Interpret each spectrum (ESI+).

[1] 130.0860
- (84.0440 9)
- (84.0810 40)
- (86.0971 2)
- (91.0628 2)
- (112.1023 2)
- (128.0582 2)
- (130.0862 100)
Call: Ion C6H12NO2+, likely [M+H]+ of C6H11NO2; structure open. Class: Carboxylic acids and derivatives. (p = 0.94). Retention time: 0.3 min.
Peak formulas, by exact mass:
- 84.0440 = C4H6NO+ (C2H6O lost)
- 84.0810 = C5H10N+ (CH2O2 lost)
- 86.0971 = C5H12N+ (CO2 lost)
- 130.0862 = C6H12NO2+ precursor
Possible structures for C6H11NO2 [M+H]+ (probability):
- Pipecolic acid, O=C(O)C1CCCCN1 (0.18)
- 2-imino-3-methylpentanoic acid, CCC(C)C(=N)C(=O)O (0.03)
- 2-iminohexanoic acid, CCCCC(=N)C(=O)O (0.03)
- something else (0.76)

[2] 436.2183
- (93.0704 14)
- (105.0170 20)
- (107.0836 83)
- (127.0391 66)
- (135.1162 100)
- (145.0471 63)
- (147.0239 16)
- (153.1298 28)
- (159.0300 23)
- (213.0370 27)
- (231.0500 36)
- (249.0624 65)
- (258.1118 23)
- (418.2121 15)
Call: Ion formula C19H34NO10+; adduct and structure open. Class: Prenol lipids. (p = 0.94). Retention time: 2.6 min.
Peak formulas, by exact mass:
- 93.0704 = C7H9+
- 105.0170 = C3H5O4+
- 107.0836 = C8H11+
- 127.0391 = C6H7O3+
- 135.1162 = C10H15+
- 213.0370 = C9H9O6+
- 231.0500 = C9H11O7+

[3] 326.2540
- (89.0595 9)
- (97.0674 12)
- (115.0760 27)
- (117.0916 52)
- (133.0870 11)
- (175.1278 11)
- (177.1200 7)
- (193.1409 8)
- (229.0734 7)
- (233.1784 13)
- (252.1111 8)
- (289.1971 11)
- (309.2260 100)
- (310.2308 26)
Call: Ion C15H36NO6+, likely [M+NH4]+ of C15H32O6; structure open. (p = 0.95). Retention time: 3.0 min.
Peak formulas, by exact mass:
- 89.0595 = C4H9O2+
- 115.0760 = C6H11O2+
- 117.0916 = C6H13O2+
- 133.0870 = C6H13O3+ (C9H23NO3 lost)
- 193.1409 = C9H21O4+ (C6H15NO2 lost)
- 309.2260 = C15H33O6+ (NH3 lost)
Possible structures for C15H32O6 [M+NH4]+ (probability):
- OCCCOCCCOCCCOCCCOCCCO (0.35)
- PPG (5), CC(O)COC(C)COC(C)COC(C)COC(C)CO (0.14)
- CC(O)COCC(C)OC(C)COCC(C)OC(C)CO (0.05)
- something else (0.46)

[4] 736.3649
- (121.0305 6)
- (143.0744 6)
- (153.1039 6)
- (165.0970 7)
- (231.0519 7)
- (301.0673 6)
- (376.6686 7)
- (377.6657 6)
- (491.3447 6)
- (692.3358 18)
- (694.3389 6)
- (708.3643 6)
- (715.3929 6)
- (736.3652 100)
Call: Ion C35H51N7NaO9+, likely [M+Na]+ of C35H51N7O9; structure open. Class: Carboxylic acids and derivatives. This ion alone may not settle the call. (p = 0.92). Retention time: 3.6 min.
Peak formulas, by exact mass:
- 165.0970 = C4H13N4O3+
- 708.3643 = C34H51N7NaO8+ (CO lost)
- 736.3652 = C35H51N7NaO9+ precursor

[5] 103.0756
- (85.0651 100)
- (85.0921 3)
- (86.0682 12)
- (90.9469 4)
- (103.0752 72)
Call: Ion C5H11O2+, likely [M+H]+ of C5H10O2; structure open. (p = 0.91). Retention time: 4.4 min.
Peak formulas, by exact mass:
- 85.0651 = C5H9O+ (H2O lost)
- 103.0752 = C5H11O2+ precursor
Possible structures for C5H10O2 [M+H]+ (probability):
- 2,3-dimethyloxetan-3-ol, CC1OCC1(C)O (0.17)
- (4-methyloxetan-2-yl)methanol, CC1CC(CO)O1 (0.10)
- 2-ethyloxetan-2-ol, CCC1(O)CCO1 (0.05)
- something else (0.68)

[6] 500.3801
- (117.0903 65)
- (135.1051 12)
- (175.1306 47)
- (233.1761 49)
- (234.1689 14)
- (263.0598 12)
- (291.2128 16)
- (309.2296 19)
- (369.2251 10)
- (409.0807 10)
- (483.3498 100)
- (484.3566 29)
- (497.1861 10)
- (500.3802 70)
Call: Ion formula C24H54NO9+; adduct and structure open. Class: Organooxygen compounds. (p = 0.98). Retention time: 4.8 min.
Peak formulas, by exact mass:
- 117.0903 = C6H13O2+
- 175.1306 = C9H19O3+
- 234.1689 = C11H24NO4+
- 483.3498 = C24H51O9+ (NH3 lost)
- 500.3802 = C24H54NO9+ precursor

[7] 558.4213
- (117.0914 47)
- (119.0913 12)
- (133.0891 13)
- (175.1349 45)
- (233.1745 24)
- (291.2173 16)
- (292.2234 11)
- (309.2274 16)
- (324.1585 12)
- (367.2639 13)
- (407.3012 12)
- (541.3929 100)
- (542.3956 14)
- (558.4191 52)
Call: Ion formula C27H60NO10+; adduct and structure open. This ion alone may not settle the call. (p = 0.94). Retention time: 5.3 min.
Peak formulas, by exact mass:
- 117.0914 = C6H13O2+
- 233.1745 = C12H25O4+
- 291.2173 = C15H31O5+
- 309.2274 = C15H33O6+
- 541.3929 = C27H57O10+ (NH3 lost)
- 558.4191 = C27H60NO10+ precursor

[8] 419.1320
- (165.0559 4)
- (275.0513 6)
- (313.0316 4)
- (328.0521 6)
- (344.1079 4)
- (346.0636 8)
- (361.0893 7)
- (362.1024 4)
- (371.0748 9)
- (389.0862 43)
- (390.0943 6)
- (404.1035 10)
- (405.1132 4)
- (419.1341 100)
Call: Ion C21H23O9+, likely [M+H]+ of C21H22O9; structure open. Class: Flavonoids. (p = 0.92). Retention time: 5.7 min.
Peak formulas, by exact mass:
- 361.0893 = C18H17O8+ (C3H6O lost)
- 371.0748 = C19H15O8+ (C2H8O lost)
- 389.0862 = C19H17O9+ (C2H6 lost)
- 405.1132 = C20H21O9+ (CH2 lost)
- 419.1341 = C21H23O9+ precursor
Possible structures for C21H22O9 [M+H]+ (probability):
- Natsudaidain, COc1ccc(-c2oc3c(OC)c(OC)c(OC)c(OC)c3c(=O)c2O)cc1OC (0.07)
- 6-Hydroxy-3,3',4',5,7,8-hexamethoxyflavone, COc1ccc(-c2oc3c(OC)c(OC)c(O)c(OC)c3c(=O)c2OC)cc1OC (0.05)
- 8-Hydroxy-3,5,7,3',4',5'-hexamethoxyflavone, COc1cc(-c2oc3c(O)c(OC)cc(OC)c3c(=O)c2OC)cc(OC)c1OC (0.04)
- 7-Hydroxy-3,3',4',5,6,8-hexamethoxyflavone, COc1ccc(-c2oc3c(OC)c(O)c(OC)c(OC)c3c(=O)c2OC)cc1OC (0.03)
- something else (0.81)

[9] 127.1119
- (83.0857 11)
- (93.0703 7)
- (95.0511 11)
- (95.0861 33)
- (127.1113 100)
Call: Ion C8H15O+, likely [M+H]+ of C8H14O; structure open. (p = 0.90). Retention time: 6.1 min.
Peak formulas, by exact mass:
- 83.0857 = C6H11+ (C2H4O lost)
- 93.0703 = C7H9+ (CH6O lost)
- 95.0861 = C7H11+ (CH4O lost)
- 127.1113 = C8H15O+ precursor
Possible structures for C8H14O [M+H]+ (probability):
- 3-(methoxymethyl)cyclohexene, COCC1C=CCCC1 (0.15)
- 1-methoxy-3-methylidenecyclohexane, C=C1CCCC(OC)C1 (0.05)
- 3-methoxy-1-methylbicyclo[3.1.0]hexane, COC1CC2CC2(C)C1 (0.04)
- 5-methoxy-1-methylcyclohexene, COC1CCC=C(C)C1 (0.03)
- something else (0.73)

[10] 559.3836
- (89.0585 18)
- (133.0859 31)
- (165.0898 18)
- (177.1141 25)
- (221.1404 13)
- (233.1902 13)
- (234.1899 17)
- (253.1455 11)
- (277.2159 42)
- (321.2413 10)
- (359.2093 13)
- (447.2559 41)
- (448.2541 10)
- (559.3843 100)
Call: Ion C30H55O9+, likely [M+H]+ of C30H54O9; structure open. (p = 0.92). Retention time: 7.7 min.
Peak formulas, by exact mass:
- 89.0585 = C4H9O2+
- 133.0859 = C6H13O3+
- 165.0898 = C10H13O2+
- 233.1902 = C16H25O+
- 277.2159 = C18H29O2+
- 321.2413 = C20H33O3+
- 447.2559 = C22H39O9+ (C8H16 lost)
- 559.3843 = C30H55O9+ precursor
Possible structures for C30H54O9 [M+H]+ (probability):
- Anapoe-X-114, CC(C)(C)CC(C)(C)c1ccc(OCCOCCOCCOCCOCCOCCOCCOCCO)cc1 (0.46)
- something else (0.54)

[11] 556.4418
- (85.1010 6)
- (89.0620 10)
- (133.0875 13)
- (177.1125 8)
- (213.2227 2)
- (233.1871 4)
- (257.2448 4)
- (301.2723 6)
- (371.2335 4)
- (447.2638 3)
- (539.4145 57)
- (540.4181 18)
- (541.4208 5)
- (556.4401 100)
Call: Ion formula C28H62NO9+; adduct and structure open. (p = 1.00). Retention time: 8.4 min.
Peak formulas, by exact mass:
- 85.1010 = C6H13+
- 177.1125 = C8H17O4+
- 233.1871 = C16H25O+
- 257.2448 = C16H33O2+
- 301.2723 = C18H37O3+
- 539.4145 = C28H59O9+ (NH3 lost)
- 556.4401 = C28H62NO9+ precursor

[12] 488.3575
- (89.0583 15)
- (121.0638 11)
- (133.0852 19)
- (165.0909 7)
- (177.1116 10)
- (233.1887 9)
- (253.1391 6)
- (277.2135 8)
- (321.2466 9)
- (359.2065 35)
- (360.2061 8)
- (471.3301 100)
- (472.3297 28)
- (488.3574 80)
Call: Ion formula C26H50NO7+; adduct and structure open. Class: Benzene and substituted derivatives. (p = 0.99). Retention time: 10.6 min.
Peak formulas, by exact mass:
- 121.0638 = C8H9O+
- 165.0909 = C10H13O2+
- 233.1887 = C16H25O+
- 359.2065 = C18H31O7+ (C8H19N lost)
- 471.3301 = C26H47O7+ (NH3 lost)
- 472.3297 = C25H46NO7+ (CH4 lost)
- 488.3574 = C26H50NO7+ precursor

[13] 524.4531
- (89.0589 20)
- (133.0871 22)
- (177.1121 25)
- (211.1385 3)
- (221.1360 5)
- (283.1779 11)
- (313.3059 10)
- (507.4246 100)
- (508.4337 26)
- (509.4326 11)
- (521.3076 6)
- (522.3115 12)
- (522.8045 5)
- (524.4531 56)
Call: Ion formula C28H62NO7+; adduct and structure open. Class: Organooxygen compounds. (p = 1.00). Retention time: 10.7 min.
Peak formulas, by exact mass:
- 507.4246 = C28H59O7+ (NH3 lost)
- 524.4531 = C28H62NO7+ precursor

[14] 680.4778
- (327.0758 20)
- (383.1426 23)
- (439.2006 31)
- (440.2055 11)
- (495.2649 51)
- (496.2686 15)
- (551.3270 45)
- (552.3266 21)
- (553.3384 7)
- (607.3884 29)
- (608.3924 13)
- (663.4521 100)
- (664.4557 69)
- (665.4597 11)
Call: Ion formula C42H67NO4P+; adduct and structure open. Class: Organic phosphoric acids and derivatives. (p = 0.94). Retention time: 14.6 min.
Peak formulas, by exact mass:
- 327.0758 = C18H16O4P+
- 383.1426 = C22H24O4P+
- 439.2006 = C26H32O4P+
- 495.2649 = C30H40O4P+ (C12H27N lost)
- 551.3270 = C34H48O4P+ (C8H19N lost)
- 552.3266 = C33H47NO4P+ (C9H20 lost)
- 553.3384 = C34H50O4P+ (C8H17N lost)
- 607.3884 = C38H56O4P+ (C4H11N lost)
- 663.4521 = C42H64O4P+ (NH3 lost)

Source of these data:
Organism or sample type: Citrus sinensis
Instrument: maXis 4G
Sample: material: leaf; extract: ethanol (100%)
Data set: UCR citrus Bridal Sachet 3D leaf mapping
